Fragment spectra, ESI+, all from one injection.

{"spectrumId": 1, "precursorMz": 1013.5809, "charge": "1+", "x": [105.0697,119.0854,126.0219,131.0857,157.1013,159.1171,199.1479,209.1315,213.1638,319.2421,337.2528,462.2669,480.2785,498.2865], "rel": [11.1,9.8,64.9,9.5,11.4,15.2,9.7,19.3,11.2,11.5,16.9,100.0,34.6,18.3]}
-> The ion is C52H89N2O13S2+. Another ion of the same compound would help confirm this. tR 5.8 min.
Fragment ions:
- 105.0697 C8H9+
- 119.0854 C9H11+
- 126.0219 C2H8NO3S+
- 131.0857 C10H11+
- 157.1013 C12H13+
- 159.1171 C12H15+
- 199.1479 C15H19+
- 213.1638 C16H21+
- 337.2528 C24H33O+
- 462.2669 C26H40NO4S+

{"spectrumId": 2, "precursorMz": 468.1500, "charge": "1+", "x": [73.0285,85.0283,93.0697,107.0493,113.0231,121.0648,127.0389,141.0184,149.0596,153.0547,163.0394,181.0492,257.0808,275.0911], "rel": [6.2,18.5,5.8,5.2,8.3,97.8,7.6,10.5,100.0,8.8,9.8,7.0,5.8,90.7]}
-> C21H26NO11+; most likely C21H22O11 as [M+NH4]+. No structure assigned. Likely class: Stilbenes. tR 4.6 min.
Fragment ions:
- 73.0285 C3H5O2+
- 85.0283 C4H5O2+
- 93.0697 C7H9+
- 107.0493 C7H7O+
- 113.0231 C5H5O3+
- 121.0648 C8H9O+
- 127.0389 C6H7O3+
- 141.0184 C6H5O4+
- 149.0596 C9H9O2+
- 153.0547 C8H9O3+
- 163.0394 C9H7O3+
- 181.0492 C9H9O4+
- 257.0808 C15H13O4+
- 275.0911 C15H15O5+

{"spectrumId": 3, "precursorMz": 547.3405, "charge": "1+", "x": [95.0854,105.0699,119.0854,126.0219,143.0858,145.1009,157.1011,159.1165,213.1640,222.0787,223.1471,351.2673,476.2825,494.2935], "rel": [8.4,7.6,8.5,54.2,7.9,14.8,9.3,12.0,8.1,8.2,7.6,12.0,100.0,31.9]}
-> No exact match. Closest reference: Taurocholic acid, CC(CCC(=O)NCCS(=O)(=O)O)C1CCC2C3C(O)CC4CC(O)CCC4(C)C3CC(O)C12C ([M+NH4]+ 533.3255), shifted by +14.0157 (+CH2). Ion C27H51N2O7S+, neutral C27H47NO7S. Likely change: one more CH2 (methylated form or homolog). The link is tentative. tR 6.0 min.
Fragment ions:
- 95.0854 C7H11+
- 105.0699 C8H9+
- 119.0854 C9H11+
- 126.0219 C2H8NO3S+
- 143.0858 C11H11+
- 145.1009 C11H13+
- 157.1011 C12H13+
- 159.1165 C12H15+
- 213.1640 C16H21+
- 222.0787 C8H16NO4S+
- 476.2825 C27H42NO4S+
- 494.2935 C27H44NO5S+

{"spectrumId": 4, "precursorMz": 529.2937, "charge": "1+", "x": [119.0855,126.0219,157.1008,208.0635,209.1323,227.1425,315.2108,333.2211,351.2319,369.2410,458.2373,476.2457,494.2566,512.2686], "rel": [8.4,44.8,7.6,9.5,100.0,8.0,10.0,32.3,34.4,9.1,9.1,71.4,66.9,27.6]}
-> Level 3: related to the [M+NH4]+ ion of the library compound, CC(CCC(=O)O)C1CCC2C3C(O)CC4CC(NCCS(=O)(=O)O)CCC4(C)C3CC(O)C12C, with -H4 (-4.0313 Da). Likely C26H41NO7S, observed as [M+NH4]+. The scaffold is a hypothesis. tR 5.0 min.
Fragment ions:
- 119.0855 C9H11+
- 126.0219 C2H8NO3S+
- 157.1008 C12H13+
- 227.1425 C16H19O+
- 476.2457 C26H38NO5S+
- 494.2566 C26H40NO6S+
- 512.2686 C26H42NO7S+

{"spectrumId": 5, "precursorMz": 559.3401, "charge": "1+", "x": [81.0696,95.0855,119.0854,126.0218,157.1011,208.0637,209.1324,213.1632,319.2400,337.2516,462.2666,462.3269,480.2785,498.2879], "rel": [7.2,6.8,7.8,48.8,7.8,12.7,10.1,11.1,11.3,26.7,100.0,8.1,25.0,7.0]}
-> Level 3: related to the [M+NH4]+ ion of Taurocholic acid, CC(CCC(=O)NCCS(=O)(=O)O)C1CCC2C3C(O)CC4CC(O)CCC4(C)C3CC(O)C12C, with +C2H2 (+26.0157 Da). Likely C28H47NO7S, observed as [M+NH4]+. The scaffold is a hypothesis. tR 5.6 min.
Fragment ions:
- 81.0696 C6H9+
- 95.0855 C7H11+
- 119.0854 C9H11+
- 126.0218 C2H8NO3S+
- 157.1011 C12H13+
- 208.0637 C7H14NO4S+
- 213.1632 C16H21+
- 337.2516 C16H37N2O3S+
- 462.2666 C26H40NO4S+
- 480.2785 C26H42NO5S+
- 498.2879 C26H44NO6S+

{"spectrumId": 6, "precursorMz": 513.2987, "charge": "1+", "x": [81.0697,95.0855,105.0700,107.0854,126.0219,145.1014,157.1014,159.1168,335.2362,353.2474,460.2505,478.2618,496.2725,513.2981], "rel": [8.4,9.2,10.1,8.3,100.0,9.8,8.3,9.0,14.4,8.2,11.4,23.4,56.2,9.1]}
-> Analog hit: (((3b)-3-hydroxy-24-oxocholan-5-en-24-yl)amino)ethanesulfonic acid | CC(CCC(=O)NCCS(=O)(=O)O)C1CCC2C3CC=C4CC(O)CCC4(C)C3CCC12C | [M+NH4]+ | delta +13.9793 | +O -H2. So [M+NH4]+ of C26H41NO6S. Treat the relationship as a lead only. tR 5.3 min.
Fragment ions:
- 81.0697 C6H9+
- 95.0855 C7H11+
- 105.0700 C8H9+
- 107.0854 C8H11+
- 126.0219 C2H8NO3S+
- 145.1014 C11H13+
- 157.1014 C12H13+
- 159.1168 C12H15+
- 513.2981 C26H45N2O6S+ (precursor)

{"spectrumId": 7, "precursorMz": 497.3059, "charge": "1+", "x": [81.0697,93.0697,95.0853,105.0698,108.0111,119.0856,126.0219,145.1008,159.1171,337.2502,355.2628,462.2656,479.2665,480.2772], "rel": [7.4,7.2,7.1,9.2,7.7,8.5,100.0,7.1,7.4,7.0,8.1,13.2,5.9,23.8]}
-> The ion is C26H45N2O5S+. Likely class: Steroids and steroid derivatives. tR 5.2 min.
Fragment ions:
- 81.0697 C6H9+
- 93.0697 C7H9+
- 95.0853 C7H11+
- 105.0698 C8H9+
- 108.0111 C2H6NO2S+
- 119.0856 C9H11+
- 126.0219 C2H8NO3S+
- 145.1008 C11H13+
- 159.1171 C12H15+
- 355.2628 C24H35O2+
- 462.2656 C26H40NO4S+
- 480.2772 C26H42NO5S+
Possible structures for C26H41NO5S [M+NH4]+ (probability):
- CC(CCC(=O)NCCS(=O)(=O)O)C1CCC2C3C=CC4CC(=O)CCC4(C)C3CCC12C (in silico): 10%
- CC(CCC(=O)NCCS(=O)(=O)O)C1CCC2C3C(=O)CC4CC=CCC4(C)C3CCC12C (in silico): 4%
- none of these: 86%

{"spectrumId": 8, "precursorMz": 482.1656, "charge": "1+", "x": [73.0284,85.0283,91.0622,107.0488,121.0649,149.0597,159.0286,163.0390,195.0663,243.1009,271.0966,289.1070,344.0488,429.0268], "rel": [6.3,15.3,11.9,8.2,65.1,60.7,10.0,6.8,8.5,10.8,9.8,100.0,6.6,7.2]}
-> C22H28NO11+; most likely C22H24O11 as [M+NH4]+. No structure assigned. tR 4.8 min.
Fragment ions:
- 73.0284 C3H5O2+
- 85.0283 C4H5O2+
- 107.0488 C7H7O+
- 121.0649 C8H9O+
- 149.0597 C9H9O2+
- 159.0286 C6H7O5+
- 163.0390 C9H7O3+
- 243.1009 C15H15O3+
- 271.0966 C16H15O4+
- 289.1070 C16H17O5+

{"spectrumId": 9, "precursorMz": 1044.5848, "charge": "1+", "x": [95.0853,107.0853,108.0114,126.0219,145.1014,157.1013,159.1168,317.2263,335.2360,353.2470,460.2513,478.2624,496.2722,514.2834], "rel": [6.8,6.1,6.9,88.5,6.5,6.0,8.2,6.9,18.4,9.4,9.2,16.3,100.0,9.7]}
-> C52H90N3O14S2+; most likely C26H43NO7S as [2M+NH4]+. No structure assigned. Likely class: Steroids and steroid derivatives. Another ion of the same compound would help confirm this. tR 5.3 min.
Fragment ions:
- 95.0853 C7H11+
- 107.0853 C8H11+
- 108.0114 C2H6NO2S+
- 126.0219 C2H8NO3S+
- 145.1014 C11H13+
- 157.1013 C12H13+
- 159.1168 C12H15+
- 478.2624 C26H40NO5S+
- 496.2722 C26H42NO6S+

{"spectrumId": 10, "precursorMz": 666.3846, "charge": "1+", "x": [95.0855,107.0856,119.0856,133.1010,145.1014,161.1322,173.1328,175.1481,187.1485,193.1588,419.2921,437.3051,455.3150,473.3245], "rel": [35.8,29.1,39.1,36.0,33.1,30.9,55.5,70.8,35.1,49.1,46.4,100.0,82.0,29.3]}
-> C35H56NO11+; most likely C35H52O11 as [M+NH4]+. No structure assigned. tR 5.8 min.
Fragment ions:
- 95.0855 C7H11+
- 107.0856 C8H11+
- 119.0856 C9H11+
- 133.1010 C10H13+
- 145.1014 C11H13+
- 161.1322 C12H17+
- 173.1328 C13H17+
- 175.1481 C13H19+
- 187.1485 C14H19+
- 193.1588 C13H21O+
- 437.3051 C29H41O3+
- 455.3150 C29H43O4+
- 473.3245 C29H45O5+

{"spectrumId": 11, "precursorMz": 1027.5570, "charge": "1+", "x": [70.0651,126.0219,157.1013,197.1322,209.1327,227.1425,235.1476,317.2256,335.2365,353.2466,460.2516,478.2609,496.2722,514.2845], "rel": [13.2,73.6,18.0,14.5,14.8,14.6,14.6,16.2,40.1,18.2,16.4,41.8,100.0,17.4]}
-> The ion is C52H87N2O14S2+. Likely class: Steroids and steroid derivatives. tR 5.3 min.
Fragment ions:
- 70.0651 C4H8N+
- 126.0219 C2H8NO3S+
- 157.1013 C12H13+
- 197.1322 C15H17+
- 209.1327 C16H17+
- 227.1425 C16H19O+
- 460.2516 C26H38NO4S+
- 478.2609 C26H40NO5S+
- 496.2722 C26H42NO6S+

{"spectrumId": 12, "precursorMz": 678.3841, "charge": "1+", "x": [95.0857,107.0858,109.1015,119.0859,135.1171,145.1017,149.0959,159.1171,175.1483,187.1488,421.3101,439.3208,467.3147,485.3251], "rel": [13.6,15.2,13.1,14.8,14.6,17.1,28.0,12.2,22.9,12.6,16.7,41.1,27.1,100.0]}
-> C36H56NO11+; most likely C36H52O11 as [M+NH4]+. No structure assigned. tR 5.9 min.
Fragment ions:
- 95.0857 C7H11+
- 107.0858 C8H11+
- 109.1015 C8H13+
- 119.0859 C9H11+
- 135.1171 C10H15+
- 145.1017 C11H13+
- 149.0959 C10H13O+
- 159.1171 C12H15+
- 175.1483 C13H19+
- 187.1488 C14H19+
- 421.3101 C29H41O2+
- 439.3208 C29H43O3+
- 467.3147 C30H43O4+
- 485.3251 C30H45O5+

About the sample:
Species: Mus musculus
Mass spectrometer: Q Exactive
This injection: material: gallbladder; genotype: wild type; extract: 70% methanol
Project: BAAT knockout mouse metabolome
Repository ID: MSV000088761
